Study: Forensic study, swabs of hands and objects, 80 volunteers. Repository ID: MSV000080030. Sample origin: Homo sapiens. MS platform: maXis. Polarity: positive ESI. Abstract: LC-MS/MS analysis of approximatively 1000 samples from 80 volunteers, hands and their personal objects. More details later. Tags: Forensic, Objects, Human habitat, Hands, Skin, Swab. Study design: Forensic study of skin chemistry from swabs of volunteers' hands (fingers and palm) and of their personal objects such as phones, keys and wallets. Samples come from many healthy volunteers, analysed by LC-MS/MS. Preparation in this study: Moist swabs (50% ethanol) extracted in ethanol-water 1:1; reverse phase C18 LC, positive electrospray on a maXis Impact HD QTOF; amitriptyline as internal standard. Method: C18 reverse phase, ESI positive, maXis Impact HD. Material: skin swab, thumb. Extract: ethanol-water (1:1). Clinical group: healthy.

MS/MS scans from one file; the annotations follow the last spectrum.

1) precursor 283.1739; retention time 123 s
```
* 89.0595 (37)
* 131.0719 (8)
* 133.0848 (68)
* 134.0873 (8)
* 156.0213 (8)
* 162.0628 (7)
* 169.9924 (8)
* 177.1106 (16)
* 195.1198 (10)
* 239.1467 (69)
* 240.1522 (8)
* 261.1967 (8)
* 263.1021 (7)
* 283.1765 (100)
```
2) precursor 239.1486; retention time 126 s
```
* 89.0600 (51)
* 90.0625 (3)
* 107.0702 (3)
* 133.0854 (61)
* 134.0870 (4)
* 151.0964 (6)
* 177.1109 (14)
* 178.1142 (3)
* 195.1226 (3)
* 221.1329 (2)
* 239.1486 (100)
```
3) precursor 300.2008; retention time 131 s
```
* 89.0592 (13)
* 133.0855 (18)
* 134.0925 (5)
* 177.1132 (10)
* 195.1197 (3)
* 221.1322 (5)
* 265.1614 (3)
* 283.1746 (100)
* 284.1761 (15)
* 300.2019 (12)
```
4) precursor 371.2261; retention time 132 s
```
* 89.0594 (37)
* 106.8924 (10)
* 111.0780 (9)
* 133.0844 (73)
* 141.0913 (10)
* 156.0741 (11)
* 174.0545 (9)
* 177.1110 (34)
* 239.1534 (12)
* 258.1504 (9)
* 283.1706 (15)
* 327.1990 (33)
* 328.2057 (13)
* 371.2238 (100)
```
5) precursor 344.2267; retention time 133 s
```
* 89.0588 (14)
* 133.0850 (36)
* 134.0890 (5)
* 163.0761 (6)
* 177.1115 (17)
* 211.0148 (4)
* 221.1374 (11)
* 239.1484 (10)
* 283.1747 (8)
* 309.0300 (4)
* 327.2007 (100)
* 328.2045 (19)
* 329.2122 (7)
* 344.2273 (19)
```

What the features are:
1 (283.1739): The ion is C12H27O7+. May be an in-source fragment.
Annotated peaks: 283.1765: precursor; 239.1467: C10H23O6+; 177.1106: C8H17O4+; 133.0848: C6H13O3+; 89.0595: C4H9O2+
2 (239.1486): The ion is C10H23O6+. Class: Organooxygen compounds. May be an in-source fragment.
Annotated peaks: 239.1486: precursor; 195.1226: C8H19O5+; 177.1109: C8H17O4+; 151.0964: C6H15O4+; 133.0854: C6H13O3+; 107.0702: C4H11O3+; 89.0600: C4H9O2+
3 (300.2008): C12H26O7, seen as [M+NH4]+; assigned to Hexaethylene glycol, OCCOCCOCCOCCOCCOCCO. Class: Organooxygen compounds. (p = 0.93).
Candidates for C12H26O7 [M+NH4]+, with the chance of each: Hexaethylene glycol, OCCOCCOCCOCCOCCOCCO 0.93; not listed 0.07
Annotated peaks: 300.2019: precursor; 283.1746: C12H27O7+; 133.0855: C6H13O3+ (piece *CCOCCOCCO); 89.0592: C4H9O2+ (piece *CCOCCO)
4 (371.2261): The ion is C16H35O9+.
Annotated peaks: 371.2238: precursor; 327.1990: C14H31O8+; 177.1110: C8H17O4+; 141.0913: C8H13O2+; 133.0844: C6H13O3+; 89.0594: C4H9O2+
5 (344.2267): C14H30O8, seen as [M+NH4]+; assigned to heptaethylene glycol, OCCOCCOCCOCCOCCOCCOCCO. Class: Organooxygen compounds.
Candidates for C14H30O8 [M+NH4]+, with the chance of each: heptaethylene glycol, OCCOCCOCCOCCOCCOCCOCCO 0.93; not listed 0.07
Annotated peaks: 327.2007: C14H31O8+; 283.1747: C12H27O7+ (piece *OCCOCCOCCOCCOCCOCCO); 239.1484: C10H23O6+ (piece *OCCOCCOCCOCCOCCO); 177.1115: C8H17O4+ (piece *CCOCCOCCOCCO); 133.0850: C6H13O3+ (piece *CCOCCOCCO); 89.0588: C4H9O2+ (piece *CCOCCO)
